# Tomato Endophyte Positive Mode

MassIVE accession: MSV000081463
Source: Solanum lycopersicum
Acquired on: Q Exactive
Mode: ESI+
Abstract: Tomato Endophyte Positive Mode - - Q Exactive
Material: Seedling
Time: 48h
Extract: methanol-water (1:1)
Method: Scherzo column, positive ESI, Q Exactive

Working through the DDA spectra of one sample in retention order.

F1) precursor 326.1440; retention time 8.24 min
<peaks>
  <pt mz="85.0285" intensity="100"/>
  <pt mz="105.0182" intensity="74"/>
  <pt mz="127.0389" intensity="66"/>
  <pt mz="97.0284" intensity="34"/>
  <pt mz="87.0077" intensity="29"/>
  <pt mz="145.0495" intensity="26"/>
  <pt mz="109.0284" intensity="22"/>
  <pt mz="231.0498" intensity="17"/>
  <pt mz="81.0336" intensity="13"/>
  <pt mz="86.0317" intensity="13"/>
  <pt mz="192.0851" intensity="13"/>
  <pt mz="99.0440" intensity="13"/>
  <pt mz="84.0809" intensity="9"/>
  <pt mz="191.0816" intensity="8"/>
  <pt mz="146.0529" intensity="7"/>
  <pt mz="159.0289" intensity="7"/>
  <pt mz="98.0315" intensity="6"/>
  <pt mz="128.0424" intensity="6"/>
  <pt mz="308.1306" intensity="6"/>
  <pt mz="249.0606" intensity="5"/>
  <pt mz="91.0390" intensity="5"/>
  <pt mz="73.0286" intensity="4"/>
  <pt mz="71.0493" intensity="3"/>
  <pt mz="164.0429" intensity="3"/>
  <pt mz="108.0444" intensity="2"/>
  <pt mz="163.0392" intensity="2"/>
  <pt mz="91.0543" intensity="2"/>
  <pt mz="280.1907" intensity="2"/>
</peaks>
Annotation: Ion C12H24NO9+, likely [M+NH4]+ of C12H20O9; structure open.
Ranked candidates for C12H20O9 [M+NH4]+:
  CC(C)OC1OC(COC(=O)CC(=O)O)C(O)C(O)C1O (in silico): 0.15
  CCCOC1OC(COC(=O)CC(=O)O)C(O)C(O)C1O (in silico): 0.07
  none of these: 0.78
Peak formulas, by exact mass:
  249.0606 = C9H13O8+ (loss of C3H11NO)
  231.0498 = C9H11O7+ (loss of C3H13NO2)
  159.0289 = C6H7O5+ (loss of C6H17NO4)
  145.0495 = C6H9O4+ (loss of C6H15NO5)
  127.0389 = C6H7O3+ (loss of C6H17NO6)
  109.0284 = C6H5O2+
  105.0182 = C3H5O4+
  99.0440 = C5H7O2+
  97.0284 = C5H5O2+
  91.0390 = C3H7O3+
  87.0077 = C3H3O3+
  85.0285 = C4H5O2+
  81.0336 = C5H5O+
  73.0286 = C3H5O2+

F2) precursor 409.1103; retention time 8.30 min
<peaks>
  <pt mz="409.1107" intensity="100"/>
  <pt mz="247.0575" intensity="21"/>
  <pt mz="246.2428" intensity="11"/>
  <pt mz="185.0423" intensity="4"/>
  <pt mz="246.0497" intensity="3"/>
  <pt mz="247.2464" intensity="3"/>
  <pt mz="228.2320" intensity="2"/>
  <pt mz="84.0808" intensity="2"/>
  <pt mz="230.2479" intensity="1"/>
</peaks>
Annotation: Ion C17H22NaO10+, likely [M+Na]+ of C17H22O10; structure open. Likely class: Organooxygen compounds.
Ranked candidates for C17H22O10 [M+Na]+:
  Sinapic acid O-glucoside, COc1cc(C=CC(=O)O)cc(OC)c1OC1OC(CO)C(O)C(O)C1O: 0.13
  none of these: 0.87
Peak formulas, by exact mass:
  409.1107 = C17H22NaO10+ precursor
  247.0575 = C11H12NaO5+ (loss of C6H10O5)
  246.0497 = C11H11NaO5+•
  185.0423 = C6H10NaO5+

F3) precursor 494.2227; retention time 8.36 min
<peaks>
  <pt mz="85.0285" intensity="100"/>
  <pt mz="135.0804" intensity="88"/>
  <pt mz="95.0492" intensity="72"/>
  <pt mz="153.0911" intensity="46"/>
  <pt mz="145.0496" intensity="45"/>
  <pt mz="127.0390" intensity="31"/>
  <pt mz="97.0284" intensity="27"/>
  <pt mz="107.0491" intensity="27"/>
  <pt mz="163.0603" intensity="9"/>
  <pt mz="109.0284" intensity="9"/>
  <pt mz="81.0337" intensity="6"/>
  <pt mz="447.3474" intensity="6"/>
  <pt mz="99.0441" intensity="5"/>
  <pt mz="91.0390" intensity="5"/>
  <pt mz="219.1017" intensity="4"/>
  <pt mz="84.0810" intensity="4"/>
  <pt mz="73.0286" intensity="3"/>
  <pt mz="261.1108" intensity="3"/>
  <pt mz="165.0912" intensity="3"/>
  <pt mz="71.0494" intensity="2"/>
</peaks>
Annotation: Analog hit: jasminoside R | CC1=C(C(=O)OC2OC(COC3OC(CO)C(O)C(O)C3O)C(O)C(O)C2O)C(C)(C)CC=C1 | [M+NH4]+ | delta -14.0157 | -CH2. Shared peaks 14, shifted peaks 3. Formula C21H32O12, [M+NH4]+. The formula is firmer than the structure.
Peak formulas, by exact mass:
  163.0603 = C6H11O5+
  153.0911 = C9H13O2+
  145.0496 = C6H9O4+
  135.0804 = C9H11O+
  127.0390 = C6H7O3+
  109.0284 = C6H5O2+
  107.0491 = C7H7O+
  99.0441 = C5H7O2+
  97.0284 = C5H5O2+
  95.0492 = C6H7O+
  91.0390 = C3H7O3+
  85.0285 = C4H5O2+
  81.0337 = C5H5O+
  73.0286 = C3H5O2+
  71.0494 = C4H7O+
